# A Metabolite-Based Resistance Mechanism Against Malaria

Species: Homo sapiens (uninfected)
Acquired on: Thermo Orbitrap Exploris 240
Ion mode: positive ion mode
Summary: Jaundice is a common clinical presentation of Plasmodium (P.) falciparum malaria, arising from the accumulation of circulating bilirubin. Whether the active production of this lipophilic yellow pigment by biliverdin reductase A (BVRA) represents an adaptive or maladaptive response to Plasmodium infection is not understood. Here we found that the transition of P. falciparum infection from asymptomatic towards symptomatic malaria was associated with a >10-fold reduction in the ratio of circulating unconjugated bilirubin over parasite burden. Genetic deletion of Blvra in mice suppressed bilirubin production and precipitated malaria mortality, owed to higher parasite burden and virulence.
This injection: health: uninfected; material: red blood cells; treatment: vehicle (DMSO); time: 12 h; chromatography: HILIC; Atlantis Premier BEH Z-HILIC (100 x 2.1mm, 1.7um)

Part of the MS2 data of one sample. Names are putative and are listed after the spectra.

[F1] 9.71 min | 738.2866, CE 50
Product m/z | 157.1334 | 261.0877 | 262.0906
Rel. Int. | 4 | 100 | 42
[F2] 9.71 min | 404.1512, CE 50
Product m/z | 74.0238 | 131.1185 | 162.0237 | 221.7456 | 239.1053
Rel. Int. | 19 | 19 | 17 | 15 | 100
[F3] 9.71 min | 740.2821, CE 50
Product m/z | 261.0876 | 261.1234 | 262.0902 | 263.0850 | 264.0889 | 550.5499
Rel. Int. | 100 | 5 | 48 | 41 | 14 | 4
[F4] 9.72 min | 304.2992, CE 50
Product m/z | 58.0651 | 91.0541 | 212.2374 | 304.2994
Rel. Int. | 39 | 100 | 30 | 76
label | C3H8N+ | C7H7+ | C14H30N+ (C7H8 lost) | precursor
[F5] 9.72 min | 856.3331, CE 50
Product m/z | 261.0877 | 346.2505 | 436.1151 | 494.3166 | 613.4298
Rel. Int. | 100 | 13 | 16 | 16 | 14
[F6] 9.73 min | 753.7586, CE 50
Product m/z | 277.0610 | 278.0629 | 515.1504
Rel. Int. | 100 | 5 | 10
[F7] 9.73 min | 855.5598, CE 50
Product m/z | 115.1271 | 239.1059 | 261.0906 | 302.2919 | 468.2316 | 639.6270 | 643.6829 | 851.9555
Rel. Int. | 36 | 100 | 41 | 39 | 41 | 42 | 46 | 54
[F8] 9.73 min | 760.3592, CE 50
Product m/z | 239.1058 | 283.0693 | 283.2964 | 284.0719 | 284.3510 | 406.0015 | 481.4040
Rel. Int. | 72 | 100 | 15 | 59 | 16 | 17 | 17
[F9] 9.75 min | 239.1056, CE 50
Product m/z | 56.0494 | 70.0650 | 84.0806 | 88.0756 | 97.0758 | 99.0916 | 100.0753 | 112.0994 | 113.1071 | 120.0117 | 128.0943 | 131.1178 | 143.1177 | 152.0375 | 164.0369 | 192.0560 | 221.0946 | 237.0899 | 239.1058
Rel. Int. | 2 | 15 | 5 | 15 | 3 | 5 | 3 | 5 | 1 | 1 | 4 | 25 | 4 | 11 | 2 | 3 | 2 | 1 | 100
label | - | C4H8N+ | C5H10N+ | C4H10NO+ | C5H9N2+ | C5H11N2+ | C5H10NO+ | - | - | - | - | C6H15N2O+ | C7H15N2O+ (CH4O3S lost) | C4H10NO3S+ (C4H9NO lost) | C5H10NO3S+ (C3H9NO lost) | - | C8H17N2O3S+ (H2O lost) | - | precursor
[F10] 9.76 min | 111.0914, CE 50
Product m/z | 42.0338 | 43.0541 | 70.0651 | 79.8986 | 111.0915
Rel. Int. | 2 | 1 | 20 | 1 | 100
label | C2H4N+ (C4H7N lost) | C3H7+ (C3H4N2 lost) | C4H8N+ (C2H3N lost) | - | precursor
[F11] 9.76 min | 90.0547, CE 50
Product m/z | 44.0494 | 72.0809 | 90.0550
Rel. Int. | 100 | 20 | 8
label | C2H6N+ (CH2O2 lost) | - | precursor
[F12] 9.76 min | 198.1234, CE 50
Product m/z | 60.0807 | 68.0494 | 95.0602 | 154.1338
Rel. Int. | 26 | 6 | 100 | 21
label | C3H10N+ | C4H6N+ | C5H7N2+ | C8H16N3+ (CO2 lost)
[F13] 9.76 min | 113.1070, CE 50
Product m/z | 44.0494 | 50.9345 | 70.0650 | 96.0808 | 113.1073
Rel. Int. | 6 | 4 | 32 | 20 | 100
label | C2H6N+ (C4H7N lost) | - | C4H8N+ (C2H5N lost) | C6H10N+ (NH3 lost) | precursor
[F14] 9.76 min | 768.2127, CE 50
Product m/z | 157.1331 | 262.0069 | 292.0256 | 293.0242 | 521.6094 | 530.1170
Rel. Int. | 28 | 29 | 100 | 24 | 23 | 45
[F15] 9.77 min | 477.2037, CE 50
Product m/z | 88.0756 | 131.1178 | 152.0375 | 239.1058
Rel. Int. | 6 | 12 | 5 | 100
label | C4H10NO+ | C6H15N2O+ | C4H10NO3S+ | -
[F16] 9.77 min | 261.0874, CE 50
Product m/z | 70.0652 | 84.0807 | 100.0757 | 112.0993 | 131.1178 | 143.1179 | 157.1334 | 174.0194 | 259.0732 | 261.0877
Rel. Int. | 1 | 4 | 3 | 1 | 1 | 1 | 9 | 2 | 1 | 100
label | C4H8N+ | C5H10N+ | C5H10NO+ | - | C6H15N2O+ (*N1CCN(CCO)CC1) | C7H15N2O+ (*CN1CCN(CCO)CC1) | C8H17N2O+ (*CCN1CCN(CCO)CC1) | C4H9NNaO3S+ (C4H9NO lost) | - | precursor
[F17] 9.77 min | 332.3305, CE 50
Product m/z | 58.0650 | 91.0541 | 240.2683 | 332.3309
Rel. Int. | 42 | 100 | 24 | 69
label | C3H8N+ | C7H7+ | C16H34N+ (C7H8 lost) | precursor
[F18] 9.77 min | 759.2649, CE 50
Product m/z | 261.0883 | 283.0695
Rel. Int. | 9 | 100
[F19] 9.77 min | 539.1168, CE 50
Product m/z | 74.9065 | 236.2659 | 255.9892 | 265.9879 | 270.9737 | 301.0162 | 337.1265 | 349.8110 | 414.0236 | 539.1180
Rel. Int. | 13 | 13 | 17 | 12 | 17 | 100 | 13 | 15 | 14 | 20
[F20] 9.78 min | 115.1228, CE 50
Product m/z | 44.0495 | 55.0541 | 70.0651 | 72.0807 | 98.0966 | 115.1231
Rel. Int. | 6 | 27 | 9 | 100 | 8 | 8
label | C2H6N+ (C4H9N lost) | C4H7+ (C2H8N2 lost) | C4H8N+ (C2H7N lost) | C4H10N+ (C2H5N lost) | C6H12N+ (NH3 lost) | precursor

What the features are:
F1 (738.2866): Unknown.
F2 (404.1512): Unknown.
F3 (740.2821): Unassigned.
F4 (304.2992): Benzododecinium, CCCCCCCCCCCC[N+](C)(C)Cc1ccccc1 or a close isomer (C21H38N, [M]+). Likely class: Benzene and substituted derivatives.
Candidates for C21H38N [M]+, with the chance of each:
Benzododecinium, CCCCCCCCCCCC[N+](C)(C)Cc1ccccc1: 0.97
none of these: 0.03
F5 (856.3331): Not annotated.
F6 (753.7586): Unassigned.
F7 (855.5598): Not annotated.
F8 (760.3592): Unassigned.
F9 (239.1056): [M+H]+ of 4-(2-Hydroxyethyl)-1-piperazineethanesulfonic acid (C8H18N2O4S); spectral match. S(=O)(=O)([O-])CCN1CC[NH+](CCO)CC1 May be an in-source fragment of F7.
F10 (111.0914): Ion formula C6H11N2+; adduct and structure open.
F11 (90.0547): Likely formula C3H7NO2 ([M+H]+, ion C3H8NO2+).
Candidates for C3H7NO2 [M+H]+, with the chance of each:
Alanine, CC(N)C(=O)O: 0.26
Sarcosine, CNCC(=O)O: 0.13
none of these: 0.61
F12 (198.1234): Ion formula C9H16N3O2+; adduct and structure open.
F13 (113.1070): Ion formula C6H13N2+; adduct and structure open.
Candidates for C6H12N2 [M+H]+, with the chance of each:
2,4,5-trimethyl-2,3-dihydro-1H-imidazole, CC1=C(C)NC(C)N1: 0.03
5,6-dimethyl-1,2,3,6-tetrahydropyrazine, CC1=NCCNC1C: 0.03
1,2,3,6,7,8-hexahydro-1,4-diazocine, C1=NCCNCCC1: 0.03
1-[(2R)-pyrrolidin-2-yl]ethanimine, CC(=N)C1CCCN1: 0.03
none of these: 0.88
F14 (768.2127): No confident match or formula.
F15 (477.2037): Ion formula C16H37N4O8S2+; adduct and structure open.
F16 (261.0874): [M+Na]+ of C8H18N2O4S: 4-(2-Hydroxyethyl)-1-piperazineethanesulfonic acid, O=S(=O)(O)CCN1CCN(CCO)CC1.
Candidates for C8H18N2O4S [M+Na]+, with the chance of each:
4-(2-Hydroxyethyl)-1-piperazineethanesulfonic acid, O=S(=O)(O)CCN1CCN(CCO)CC1: 0.98
none of these: 0.02
F17 (332.3305): Benzyl-dimethyl-tetradecylammonium, CCCCCCCCCCCCCC[N+](C)(C)Cc1ccccc1 or a close isomer (C23H42N, [M]+).
Candidates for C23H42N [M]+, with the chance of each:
Benzyl-dimethyl-tetradecylammonium, CCCCCCCCCCCCCC[N+](C)(C)Cc1ccccc1: 0.97
none of these: 0.03
F18 (759.2649): Unknown.
F19 (539.1168): Unknown.
F20 (115.1228): Likely formula C6H14N2 ([M+H]+, ion C6H15N2+).
Candidates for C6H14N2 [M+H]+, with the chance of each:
2,4,5-trimethylimidazolidine, CC1NC(C)C(C)N1: 0.05
2-methyl-1,3-diazepane, CC1NCCCCN1: 0.04
N'-ethenylbutane-1,4-diamine, C=CNCCCCN: 0.04
2-(aziridin-1-yl)-2-methylpropan-1-amine, CC(C)(CN)N1CC1: 0.03
none of these: 0.84
